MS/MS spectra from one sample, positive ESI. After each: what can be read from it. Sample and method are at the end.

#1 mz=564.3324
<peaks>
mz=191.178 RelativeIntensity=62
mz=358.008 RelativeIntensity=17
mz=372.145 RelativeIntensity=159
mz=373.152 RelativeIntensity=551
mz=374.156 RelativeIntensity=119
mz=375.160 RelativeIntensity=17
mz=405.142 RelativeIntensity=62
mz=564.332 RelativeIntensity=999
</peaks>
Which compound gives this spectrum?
Not annotated. Retention 11.3 min.

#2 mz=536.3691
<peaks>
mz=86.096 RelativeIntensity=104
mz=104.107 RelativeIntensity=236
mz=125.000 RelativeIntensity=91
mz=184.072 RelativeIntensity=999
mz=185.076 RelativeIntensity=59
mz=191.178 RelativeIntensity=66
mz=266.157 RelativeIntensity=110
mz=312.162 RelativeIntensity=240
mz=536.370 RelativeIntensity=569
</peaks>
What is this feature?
[M+H]+ of LPC 19:1, C27H54NO7P (rule-based lipid annotation). Retention 11.4 min.
Fragment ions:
86.096 C5H12N+
104.107 C5H14NO+
125.000 C2H6O4P+
184.072 C5H15NO4P+
536.370 precursor

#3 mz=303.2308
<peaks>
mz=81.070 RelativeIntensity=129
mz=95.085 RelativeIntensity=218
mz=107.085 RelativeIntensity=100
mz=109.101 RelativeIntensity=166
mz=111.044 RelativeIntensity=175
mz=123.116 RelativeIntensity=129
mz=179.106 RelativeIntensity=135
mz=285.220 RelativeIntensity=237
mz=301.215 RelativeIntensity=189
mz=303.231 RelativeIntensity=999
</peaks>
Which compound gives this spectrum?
Likely formula C20H30O2 ([M+H]+, ion C20H31O2+). Retention 11.7 min.
Fragment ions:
81.070 C6H9+
95.085 C7H11+
107.085 C8H11+
109.101 C8H13+
111.044 C6H7O2+
123.116 C9H15+
179.106 C11H15O2+
285.220 C20H29O+ loss of H2O
303.231 precursor

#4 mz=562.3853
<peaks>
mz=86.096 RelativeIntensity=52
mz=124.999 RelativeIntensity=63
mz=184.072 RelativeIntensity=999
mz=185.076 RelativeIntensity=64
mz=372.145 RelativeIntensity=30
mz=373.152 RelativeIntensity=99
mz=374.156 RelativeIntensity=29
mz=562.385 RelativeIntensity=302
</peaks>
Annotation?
Likely formula C29H56NO7P ([M+H]+, ion C29H57NO7P+). Class: Glycerophospholipids. Retention 11.7 min.
Fragment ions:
86.096 C5H12N+
124.999 C2H6O4P+
184.072 C5H15NO4P+
562.385 precursor

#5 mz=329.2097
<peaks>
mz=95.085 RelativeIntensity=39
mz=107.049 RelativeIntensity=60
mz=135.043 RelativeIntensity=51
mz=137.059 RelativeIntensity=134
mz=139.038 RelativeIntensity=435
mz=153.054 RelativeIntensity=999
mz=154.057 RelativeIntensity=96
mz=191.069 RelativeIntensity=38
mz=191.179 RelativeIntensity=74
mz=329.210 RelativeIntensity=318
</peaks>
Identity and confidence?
Composition C21H29O3+; not identified further. Retention 11.7 min.
Fragment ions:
107.049 C7H7O+
135.043 C8H7O2+
137.059 C8H9O2+
139.038 C7H7O3+
153.054 C8H9O3+
329.210 precursor

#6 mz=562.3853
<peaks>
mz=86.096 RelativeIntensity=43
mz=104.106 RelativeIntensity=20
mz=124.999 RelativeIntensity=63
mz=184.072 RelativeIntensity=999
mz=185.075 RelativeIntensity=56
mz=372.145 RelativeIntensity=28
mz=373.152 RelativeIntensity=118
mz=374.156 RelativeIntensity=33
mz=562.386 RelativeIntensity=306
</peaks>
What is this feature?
LPC 21:2, C29H56NO7P, [M+H]+; lysophosphatidylcholine by its class-specific fragments. Double-bond position and branching are not determined. Retention 11.7 min.
Fragment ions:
86.096 C5H12N+
124.999 C2H6O4P+
184.072 C5H15NO4P+
562.386 precursor

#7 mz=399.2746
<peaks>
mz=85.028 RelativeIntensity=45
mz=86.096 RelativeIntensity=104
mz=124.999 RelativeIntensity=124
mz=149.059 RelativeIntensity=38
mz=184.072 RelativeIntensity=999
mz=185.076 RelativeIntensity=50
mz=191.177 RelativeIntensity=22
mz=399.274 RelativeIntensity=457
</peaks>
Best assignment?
No annotation. Retention 11.9 min.

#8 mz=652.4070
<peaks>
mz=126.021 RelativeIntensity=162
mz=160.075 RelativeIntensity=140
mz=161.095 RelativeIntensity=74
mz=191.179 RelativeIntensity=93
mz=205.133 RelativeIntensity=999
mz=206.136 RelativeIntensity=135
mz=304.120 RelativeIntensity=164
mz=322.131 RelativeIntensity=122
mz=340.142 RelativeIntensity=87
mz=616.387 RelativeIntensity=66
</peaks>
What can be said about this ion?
Not annotated. Retention 11.9 min.

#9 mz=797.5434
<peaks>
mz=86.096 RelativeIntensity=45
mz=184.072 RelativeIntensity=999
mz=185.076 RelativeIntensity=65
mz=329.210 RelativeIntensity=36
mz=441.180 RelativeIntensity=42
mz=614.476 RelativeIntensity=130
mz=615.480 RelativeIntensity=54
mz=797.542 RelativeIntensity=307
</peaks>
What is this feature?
Not annotated. Retention 11.9 min.

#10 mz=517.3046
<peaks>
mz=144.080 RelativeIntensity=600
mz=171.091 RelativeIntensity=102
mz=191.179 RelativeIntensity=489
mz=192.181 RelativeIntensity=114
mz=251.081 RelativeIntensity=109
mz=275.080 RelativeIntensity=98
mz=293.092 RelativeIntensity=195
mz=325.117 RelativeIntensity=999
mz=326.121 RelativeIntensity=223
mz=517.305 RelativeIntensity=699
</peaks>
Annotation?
Likely formula C32H40N2O4 ([M+H]+, ion C32H41N2O4+). Retention 11.9 min.
Fragment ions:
144.080 C10H10N+
171.091 C11H11N2+
251.081 C15H11N2O2+
275.080 C17H11N2O2+
293.092 C17H13N2O3+
325.117 C18H17N2O4+
517.305 precursor

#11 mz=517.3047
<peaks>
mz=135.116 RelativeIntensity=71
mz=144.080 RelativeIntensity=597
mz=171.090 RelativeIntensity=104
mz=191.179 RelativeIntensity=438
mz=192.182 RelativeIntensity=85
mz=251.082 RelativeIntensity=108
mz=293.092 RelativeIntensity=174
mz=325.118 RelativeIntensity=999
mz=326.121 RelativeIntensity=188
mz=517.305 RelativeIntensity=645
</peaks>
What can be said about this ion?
Likely formula C32H40N2O4 ([M+H]+, ion C32H41N2O4+). Retention 12.0 min.
Fragment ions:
135.116 C10H15+
144.080 C10H10N+
171.090 C11H11N2+
293.092 C17H13N2O3+
325.118 C18H17N2O4+
517.305 precursor

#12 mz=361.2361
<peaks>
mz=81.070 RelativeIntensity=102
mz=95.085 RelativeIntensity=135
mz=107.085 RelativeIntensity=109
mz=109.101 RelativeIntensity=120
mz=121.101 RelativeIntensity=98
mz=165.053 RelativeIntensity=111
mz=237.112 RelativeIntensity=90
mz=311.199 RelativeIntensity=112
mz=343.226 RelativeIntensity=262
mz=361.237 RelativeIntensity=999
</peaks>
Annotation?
Composition C22H33O4+; not identified further. Retention 12.0 min.
Fragment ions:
81.070 C6H9+
95.085 C7H11+
107.085 C8H11+
109.101 C8H13+
121.101 C9H13+
165.053 C9H9O3+
237.112 C13H17O4+
311.199 C21H27O2+ loss of CH6O2
343.226 C22H31O3+ loss of H2O
361.237 precursor

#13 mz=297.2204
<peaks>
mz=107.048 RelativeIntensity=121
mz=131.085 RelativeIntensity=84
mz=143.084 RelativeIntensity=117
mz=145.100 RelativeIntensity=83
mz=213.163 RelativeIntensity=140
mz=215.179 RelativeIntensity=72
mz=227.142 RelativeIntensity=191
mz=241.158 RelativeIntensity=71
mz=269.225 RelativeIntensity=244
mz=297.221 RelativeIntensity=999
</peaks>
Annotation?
Composition C21H29O+; not identified further. Retention 12.2 min.
Fragment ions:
107.048 C7H7O+
131.085 C10H11+
143.084 C11H11+
145.100 C11H13+
213.163 C16H21+ loss of C5H8O
215.179 C16H23+ loss of C5H6O
227.142 C16H19O+ loss of C5H10
241.158 C17H21O+ loss of C4H8
269.225 C20H29+ loss of CO
297.221 precursor

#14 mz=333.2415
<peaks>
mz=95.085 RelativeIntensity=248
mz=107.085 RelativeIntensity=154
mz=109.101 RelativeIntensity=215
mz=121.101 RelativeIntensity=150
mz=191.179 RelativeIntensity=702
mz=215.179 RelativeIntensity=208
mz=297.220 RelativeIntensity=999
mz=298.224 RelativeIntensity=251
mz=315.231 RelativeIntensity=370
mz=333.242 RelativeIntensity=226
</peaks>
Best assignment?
Composition C21H33O3+; not identified further. Retention 12.2 min.
Fragment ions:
95.085 C7H11+
107.085 C8H11+
109.101 C8H13+
121.101 C9H13+
215.179 C16H23+
297.220 C21H29O+ loss of 2 H2O
315.231 C21H31O2+ loss of H2O
333.242 precursor

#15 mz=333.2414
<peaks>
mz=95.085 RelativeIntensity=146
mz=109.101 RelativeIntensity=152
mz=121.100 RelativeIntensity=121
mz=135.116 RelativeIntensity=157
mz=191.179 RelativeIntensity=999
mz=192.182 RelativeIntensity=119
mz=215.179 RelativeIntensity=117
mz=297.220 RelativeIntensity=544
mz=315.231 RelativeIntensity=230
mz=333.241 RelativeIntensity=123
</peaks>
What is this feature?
Composition C21H33O3+; not identified further. Retention 12.2 min.
Fragment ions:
95.085 C7H11+
109.101 C8H13+
121.100 C9H13+
135.116 C10H15+
215.179 C16H23+
297.220 C21H29O+ loss of 2 H2O
315.231 C21H31O2+ loss of H2O
333.241 precursor

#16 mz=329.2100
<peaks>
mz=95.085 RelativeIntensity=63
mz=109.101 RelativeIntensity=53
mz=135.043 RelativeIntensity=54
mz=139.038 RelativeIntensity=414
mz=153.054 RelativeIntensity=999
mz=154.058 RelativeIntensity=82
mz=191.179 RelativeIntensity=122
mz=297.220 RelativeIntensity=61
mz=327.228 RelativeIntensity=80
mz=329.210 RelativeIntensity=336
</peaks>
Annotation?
Composition C21H29O3+; not identified further. Retention 12.2 min.
Fragment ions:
95.085 C7H11+
109.101 C8H13+
135.043 C8H7O2+
139.038 C7H7O3+
153.054 C8H9O3+
329.210 precursor

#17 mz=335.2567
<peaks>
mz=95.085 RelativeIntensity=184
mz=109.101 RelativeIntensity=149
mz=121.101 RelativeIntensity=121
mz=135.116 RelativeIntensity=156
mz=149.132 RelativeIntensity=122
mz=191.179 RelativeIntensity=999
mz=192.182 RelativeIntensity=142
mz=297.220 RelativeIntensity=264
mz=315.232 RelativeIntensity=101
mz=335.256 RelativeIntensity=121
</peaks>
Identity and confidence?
Composition C21H35O3+; not identified further. Retention 12.3 min.
Fragment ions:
95.085 C7H11+
109.101 C8H13+
121.101 C9H13+
135.116 C10H15+
149.132 C11H17+
335.256 precursor

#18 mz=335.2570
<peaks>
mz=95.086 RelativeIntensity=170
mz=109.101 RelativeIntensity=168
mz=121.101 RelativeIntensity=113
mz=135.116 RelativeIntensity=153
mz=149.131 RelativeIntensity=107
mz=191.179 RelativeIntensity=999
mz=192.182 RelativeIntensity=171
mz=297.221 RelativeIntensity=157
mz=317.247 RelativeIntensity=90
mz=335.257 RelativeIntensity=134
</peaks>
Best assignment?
Composition C21H35O3+; not identified further. Retention 12.3 min.
Fragment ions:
95.086 C7H11+
109.101 C8H13+
121.101 C9H13+
135.116 C10H15+
149.131 C11H17+
317.247 C21H33O2+ loss of H2O
335.257 precursor

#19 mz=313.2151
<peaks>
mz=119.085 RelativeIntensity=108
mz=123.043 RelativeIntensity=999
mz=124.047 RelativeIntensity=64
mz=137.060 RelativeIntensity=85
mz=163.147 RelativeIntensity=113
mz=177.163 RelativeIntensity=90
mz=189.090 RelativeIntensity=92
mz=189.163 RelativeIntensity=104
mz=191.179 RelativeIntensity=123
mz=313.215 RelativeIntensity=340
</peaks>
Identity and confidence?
Level 4: C21H29O2+. Retention 12.3 min.
Fragment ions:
119.085 C9H11+
123.043 C7H7O2+
137.060 C8H9O2+
163.147 C12H19+
177.163 C13H21+
189.090 C12H13O2+
189.163 C14H21+
313.215 precursor

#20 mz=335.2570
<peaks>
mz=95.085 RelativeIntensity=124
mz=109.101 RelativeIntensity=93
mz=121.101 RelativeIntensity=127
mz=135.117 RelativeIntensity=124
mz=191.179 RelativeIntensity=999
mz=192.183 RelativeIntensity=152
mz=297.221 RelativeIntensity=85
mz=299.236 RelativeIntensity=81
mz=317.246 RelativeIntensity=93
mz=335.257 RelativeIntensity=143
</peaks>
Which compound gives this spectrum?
Composition C21H35O3+; not identified further. Retention 12.3 min.
Fragment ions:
95.085 C7H11+
109.101 C8H13+
121.101 C9H13+
135.117 C10H15+
299.236 C21H31O+ loss of 2 H2O
317.246 C21H33O2+ loss of H2O
335.257 precursor

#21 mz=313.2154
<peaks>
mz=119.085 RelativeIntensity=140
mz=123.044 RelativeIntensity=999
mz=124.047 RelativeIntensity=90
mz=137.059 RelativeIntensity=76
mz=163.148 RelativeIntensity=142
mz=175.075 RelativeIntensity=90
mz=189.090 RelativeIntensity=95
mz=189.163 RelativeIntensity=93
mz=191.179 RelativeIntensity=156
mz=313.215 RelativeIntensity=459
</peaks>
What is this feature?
C21H29O2+ fits the precursor and fragments; [M+H]+ of C21H28O2. Structure not assigned. Retention 12.4 min.
Fragment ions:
119.085 C9H11+
123.044 C7H7O2+
137.059 C8H9O2+
163.148 C12H19+
175.075 C11H11O2+
189.090 C12H13O2+
189.163 C14H21+
313.215 precursor

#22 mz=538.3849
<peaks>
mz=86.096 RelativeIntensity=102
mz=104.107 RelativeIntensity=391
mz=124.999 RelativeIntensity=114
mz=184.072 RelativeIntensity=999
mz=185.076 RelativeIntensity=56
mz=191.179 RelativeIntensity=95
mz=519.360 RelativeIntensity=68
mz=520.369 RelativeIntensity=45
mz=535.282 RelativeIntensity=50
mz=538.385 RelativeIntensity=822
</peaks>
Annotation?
[M+H]+ of LPC 19:0, C27H56NO7P (rule-based lipid annotation). Retention 12.4 min.
Fragment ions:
86.096 C5H12N+
104.107 C5H14NO+
124.999 C2H6O4P+
184.072 C5H15NO4P+
538.385 precursor

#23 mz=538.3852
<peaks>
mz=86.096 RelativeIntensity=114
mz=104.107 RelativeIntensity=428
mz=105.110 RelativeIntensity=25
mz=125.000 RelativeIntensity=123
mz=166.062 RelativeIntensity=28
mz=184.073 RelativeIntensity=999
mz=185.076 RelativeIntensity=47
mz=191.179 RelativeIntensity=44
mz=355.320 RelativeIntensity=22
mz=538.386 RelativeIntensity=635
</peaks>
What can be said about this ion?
[M+H]+ of LPC 19:0, C27H56NO7P (rule-based lipid annotation). The spectrum gives chain length, not branching or attachment site. Retention 12.5 min.
Fragment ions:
86.096 C5H12N+
104.107 C5H14NO+
125.000 C2H6O4P+
184.073 C5H15NO4P+
538.386 precursor

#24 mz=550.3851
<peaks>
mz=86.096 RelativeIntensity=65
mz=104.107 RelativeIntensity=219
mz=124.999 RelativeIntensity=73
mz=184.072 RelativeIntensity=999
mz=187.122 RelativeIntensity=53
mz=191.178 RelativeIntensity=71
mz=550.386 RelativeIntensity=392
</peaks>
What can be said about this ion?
lysophosphatidylcholine; LPC 20:1; C28H56NO7P; [M+H]+. Double-bond position and branching are not determined. Retention 12.5 min.
Fragment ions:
86.096 C5H12N+
104.107 C5H14NO+
124.999 C2H6O4P+
184.072 C5H15NO4P+
550.386 precursor

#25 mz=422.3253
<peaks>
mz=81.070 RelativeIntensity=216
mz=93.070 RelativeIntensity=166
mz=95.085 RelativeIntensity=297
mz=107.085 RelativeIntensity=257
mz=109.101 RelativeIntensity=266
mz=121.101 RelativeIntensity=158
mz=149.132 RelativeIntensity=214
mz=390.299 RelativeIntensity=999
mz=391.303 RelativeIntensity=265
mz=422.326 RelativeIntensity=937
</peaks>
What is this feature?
Composition C25H44NO4+; not identified further. Retention 12.7 min.
Fragment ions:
81.070 C6H9+
93.070 C7H9+
95.085 C7H11+
107.085 C8H11+
109.101 C8H13+
121.101 C9H13+
149.132 C11H17+
390.299 C24H40NO3+ loss of CH4O
422.326 precursor

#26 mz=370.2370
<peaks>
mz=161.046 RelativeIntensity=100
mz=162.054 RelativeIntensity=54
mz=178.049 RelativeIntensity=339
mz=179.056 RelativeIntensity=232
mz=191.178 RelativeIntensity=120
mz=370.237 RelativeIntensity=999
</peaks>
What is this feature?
Likely formula C23H31NO3 ([M+H]+, ion C23H32NO3+). Retention 12.7 min.
Fragment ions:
161.046 C9H7NO2+•
162.054 C9H8NO2+
178.049 C9H8NO3+
179.056 C9H9NO3+•
370.237 precursor

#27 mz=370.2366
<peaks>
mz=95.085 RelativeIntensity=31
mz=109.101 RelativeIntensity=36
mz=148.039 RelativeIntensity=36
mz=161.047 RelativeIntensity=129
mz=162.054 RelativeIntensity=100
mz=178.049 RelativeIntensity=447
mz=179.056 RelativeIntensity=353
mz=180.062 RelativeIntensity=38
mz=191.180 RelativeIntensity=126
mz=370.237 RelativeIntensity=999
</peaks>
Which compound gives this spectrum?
Likely formula C23H31NO3 ([M+H]+, ion C23H32NO3+). Retention 12.7 min.
Fragment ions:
95.085 C7H11+
109.101 C8H13+
148.039 C8H6NO2+
161.047 C9H7NO2+•
162.054 C9H8NO2+
178.049 C9H8NO3+
179.056 C9H9NO3+•
370.237 precursor

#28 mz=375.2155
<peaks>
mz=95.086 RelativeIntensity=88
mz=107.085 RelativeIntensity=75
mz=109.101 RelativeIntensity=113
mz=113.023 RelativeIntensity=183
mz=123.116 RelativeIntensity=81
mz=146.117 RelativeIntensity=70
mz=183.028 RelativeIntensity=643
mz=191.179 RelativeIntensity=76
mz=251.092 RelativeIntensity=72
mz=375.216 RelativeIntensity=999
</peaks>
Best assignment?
Likely formula C22H30O5 ([M+H]+, ion C22H31O5+). Retention 13.0 min.
Fragment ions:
95.086 C7H11+
107.085 C8H11+
109.101 C8H13+
113.023 C5H5O3+
123.116 C9H15+
183.028 C8H7O5+
375.216 precursor

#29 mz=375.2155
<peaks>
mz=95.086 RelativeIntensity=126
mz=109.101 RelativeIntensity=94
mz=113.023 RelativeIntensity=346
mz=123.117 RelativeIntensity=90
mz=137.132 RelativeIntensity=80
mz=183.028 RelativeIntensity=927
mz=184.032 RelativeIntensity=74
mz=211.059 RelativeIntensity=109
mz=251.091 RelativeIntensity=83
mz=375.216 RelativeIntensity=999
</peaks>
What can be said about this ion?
Likely formula C22H30O5 ([M+H]+, ion C22H31O5+). Retention 13.0 min.
Fragment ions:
95.086 C7H11+
109.101 C8H13+
113.023 C5H5O3+
123.117 C9H15+
137.132 C10H17+
183.028 C8H7O5+
211.059 C10H11O5+
251.091 C13H15O5+
375.216 precursor

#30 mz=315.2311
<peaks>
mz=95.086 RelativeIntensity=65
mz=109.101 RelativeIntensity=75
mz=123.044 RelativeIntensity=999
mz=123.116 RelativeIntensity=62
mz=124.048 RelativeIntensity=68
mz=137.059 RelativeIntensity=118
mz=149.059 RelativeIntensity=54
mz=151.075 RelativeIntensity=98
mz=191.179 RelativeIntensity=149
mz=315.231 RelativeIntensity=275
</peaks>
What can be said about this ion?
Likely formula C21H30O2 ([M+H]+, ion C21H31O2+). Retention 13.0 min.
Fragment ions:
95.086 C7H11+
109.101 C8H13+
123.044 C7H7O2+
123.116 C9H15+
137.059 C8H9O2+
149.059 C9H9O2+
151.075 C9H11O2+
315.231 precursor
Chance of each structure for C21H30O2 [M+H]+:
0.10 CC1=CCC2C(C)(C)CCCC2(C)C1Cc1cc(O)ccc1O
0.05 CC1CCC2C(C)(C)CCCC23Oc2ccc(O)cc2CC13C
0.05 CC1(C)CCCC2(C)C1CCC1(C)Oc3ccc(O)cc3CC12
0.04 CC1(C)CCCC2(C)C1CCC1(C)Oc3cccc(O)c3CC12
0.03 CC1CCC2=C(CCCC2(C)C)C1(C)Cc1cc(O)ccc1O
0.73 none of these

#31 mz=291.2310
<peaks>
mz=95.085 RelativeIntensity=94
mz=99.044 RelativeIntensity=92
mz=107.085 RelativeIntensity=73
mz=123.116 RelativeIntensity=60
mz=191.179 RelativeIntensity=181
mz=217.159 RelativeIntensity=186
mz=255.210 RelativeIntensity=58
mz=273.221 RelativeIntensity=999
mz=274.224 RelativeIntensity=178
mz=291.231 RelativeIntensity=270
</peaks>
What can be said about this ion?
Likely formula C19H30O2 ([M+H]+, ion C19H31O2+). Retention 13.0 min.
Fragment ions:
95.085 C7H11+
99.044 C5H7O2+
107.085 C8H11+
123.116 C9H15+
217.159 C15H21O+ loss of C4H10O
255.210 C19H27+ loss of 2 H2O
273.221 C19H29O+ loss of H2O
291.231 precursor
Chance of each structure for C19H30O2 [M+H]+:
0.09 C=C1CCC2C(C)(C)CCCC2(C)C1CC=C(C=O)CO
0.06 C=C1CCC2C(C)(C)CCCC2(C)C1CC1=COCC1O
0.03 C=C1CCC2C(C)(C)CCCC2(C)C1CC(=O)C=COC
0.82 none of these

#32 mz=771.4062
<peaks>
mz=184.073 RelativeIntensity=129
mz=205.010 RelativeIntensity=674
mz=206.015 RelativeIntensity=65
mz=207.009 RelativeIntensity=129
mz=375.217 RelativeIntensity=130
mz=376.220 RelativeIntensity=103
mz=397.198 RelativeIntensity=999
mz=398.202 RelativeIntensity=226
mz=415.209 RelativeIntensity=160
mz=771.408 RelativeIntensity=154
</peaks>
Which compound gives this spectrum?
Likely formula C22H30O5 ([2M+Na]+, ion C44H60NaO10+). This ion alone may not settle the call. Retention 13.0 min.
Fragment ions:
184.073 C9H12O4+•
205.010 C8H6NaO5+
375.217 C22H31O5+
376.220 C20H33NaO5+•
771.408 precursor

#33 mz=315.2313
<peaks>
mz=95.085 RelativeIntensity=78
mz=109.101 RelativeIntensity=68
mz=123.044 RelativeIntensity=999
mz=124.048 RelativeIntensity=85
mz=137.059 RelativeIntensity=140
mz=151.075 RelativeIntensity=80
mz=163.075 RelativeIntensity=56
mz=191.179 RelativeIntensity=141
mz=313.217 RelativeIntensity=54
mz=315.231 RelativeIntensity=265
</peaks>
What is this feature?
Likely formula C21H30O2 ([M+H]+, ion C21H31O2+). Retention 13.1 min.
Fragment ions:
95.085 C7H11+
109.101 C8H13+
123.044 C7H7O2+
137.059 C8H9O2+
151.075 C9H11O2+
163.075 C10H11O2+
315.231 precursor
Chance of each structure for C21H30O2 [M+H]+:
0.10 CC1=CCC2C(C)(C)CCCC2(C)C1Cc1cc(O)ccc1O
0.05 CC1CCC2C(C)(C)CCCC23Oc2ccc(O)cc2CC13C
0.05 CC1(C)CCCC2(C)C1CCC1(C)Oc3ccc(O)cc3CC12
0.04 CC1(C)CCCC2(C)C1CCC1(C)Oc3cccc(O)c3CC12
0.03 CC1CCC2=C(CCCC2(C)C)C1(C)Cc1cc(O)ccc1O
0.73 none of these

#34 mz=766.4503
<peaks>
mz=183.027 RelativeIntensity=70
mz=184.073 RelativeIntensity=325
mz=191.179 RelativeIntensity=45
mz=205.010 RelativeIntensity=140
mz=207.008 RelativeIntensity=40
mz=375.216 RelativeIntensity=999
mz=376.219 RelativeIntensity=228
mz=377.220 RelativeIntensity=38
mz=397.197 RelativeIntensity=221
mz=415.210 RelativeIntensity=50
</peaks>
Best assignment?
Unknown. Retention 13.1 min.

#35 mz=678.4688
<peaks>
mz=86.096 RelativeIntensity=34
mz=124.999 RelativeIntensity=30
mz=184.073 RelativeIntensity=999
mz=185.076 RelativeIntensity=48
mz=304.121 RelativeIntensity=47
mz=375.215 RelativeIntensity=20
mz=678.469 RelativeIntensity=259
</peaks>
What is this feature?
Composition C35H69NO9P+; not identified further. Class: Glycerophospholipids. Retention 13.1 min.
Fragment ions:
184.073 C5H15NO4P+
678.469 precursor

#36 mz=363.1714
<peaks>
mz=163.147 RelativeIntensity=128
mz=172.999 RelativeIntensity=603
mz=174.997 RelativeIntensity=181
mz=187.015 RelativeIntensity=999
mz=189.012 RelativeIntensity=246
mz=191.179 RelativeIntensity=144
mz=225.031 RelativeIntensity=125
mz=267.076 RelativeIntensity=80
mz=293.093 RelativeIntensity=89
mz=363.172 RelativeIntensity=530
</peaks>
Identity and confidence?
Composition C21H28ClO3+; not identified further. Retention 13.3 min.
Fragment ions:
163.147 C12H19+
172.999 C7H6ClO3+
187.015 C8H8ClO3+
225.031 C11H10ClO3+
267.076 C14H16ClO3+ loss of C7H12
293.093 C16H18ClO3+ loss of C5H10
363.172 precursor
Chance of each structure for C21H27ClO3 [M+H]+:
0.30 CC12CCC3C(C)(C)CCCC3(C)C1=Cc1c(cc(O)c(O)c1Cl)O2
0.11 CC1(C)CCCC2(C)C3C=C4C(=CC(=O)C(O)=C4Cl)OC3CCC12C
0.07 CCC1(C)CCCC2(C)C3C=C4C(=CC(=O)C(O)=C4Cl)OC3CCC12
0.52 none of these

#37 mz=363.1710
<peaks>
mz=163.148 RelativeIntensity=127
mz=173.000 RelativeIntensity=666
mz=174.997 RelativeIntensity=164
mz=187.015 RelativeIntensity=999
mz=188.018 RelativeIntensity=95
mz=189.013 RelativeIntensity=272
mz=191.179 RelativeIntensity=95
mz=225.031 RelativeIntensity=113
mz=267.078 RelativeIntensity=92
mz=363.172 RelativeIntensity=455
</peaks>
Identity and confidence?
Composition C21H28ClO3+; not identified further. Retention 13.3 min.
Fragment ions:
163.148 C12H19+
173.000 C7H6ClO3+
187.015 C8H8ClO3+
225.031 C11H10ClO3+
267.078 C14H16ClO3+ loss of C7H12
363.172 precursor
Chance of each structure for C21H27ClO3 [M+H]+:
0.30 CC12CCC3C(C)(C)CCCC3(C)C1=Cc1c(cc(O)c(O)c1Cl)O2
0.11 CC1(C)CCCC2(C)C3C=C4C(=CC(=O)C(O)=C4Cl)OC3CCC12C
0.07 CCC1(C)CCCC2(C)C3C=C4C(=CC(=O)C(O)=C4Cl)OC3CCC12
0.52 none of these

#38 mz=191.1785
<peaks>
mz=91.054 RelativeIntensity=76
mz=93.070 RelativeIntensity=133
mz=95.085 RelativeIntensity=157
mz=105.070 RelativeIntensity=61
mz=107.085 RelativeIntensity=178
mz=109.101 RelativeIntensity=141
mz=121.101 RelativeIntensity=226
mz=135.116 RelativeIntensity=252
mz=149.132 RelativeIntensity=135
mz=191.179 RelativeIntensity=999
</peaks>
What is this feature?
Composition C14H23+; not identified further. Retention 13.4 min.
Fragment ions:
91.054 C7H7+
93.070 C7H9+ loss of C7H14
95.085 C7H11+ loss of C7H12
105.070 C8H9+ loss of C6H14
107.085 C8H11+ loss of C6H12
109.101 C8H13+ loss of C6H10
121.101 C9H13+ loss of C5H10
135.116 C10H15+ loss of C4H8
149.132 C11H17+ loss of C3H6

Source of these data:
Organism: Smenospongia (sponge)
This injection: material: frozen sponge tissue; method: C18 reversed phase, positive ESI, Bruker ImpactII Qq-TOF; setting: Florida Keys; extract: dichloromethane-methanol (1:1)
Dataset: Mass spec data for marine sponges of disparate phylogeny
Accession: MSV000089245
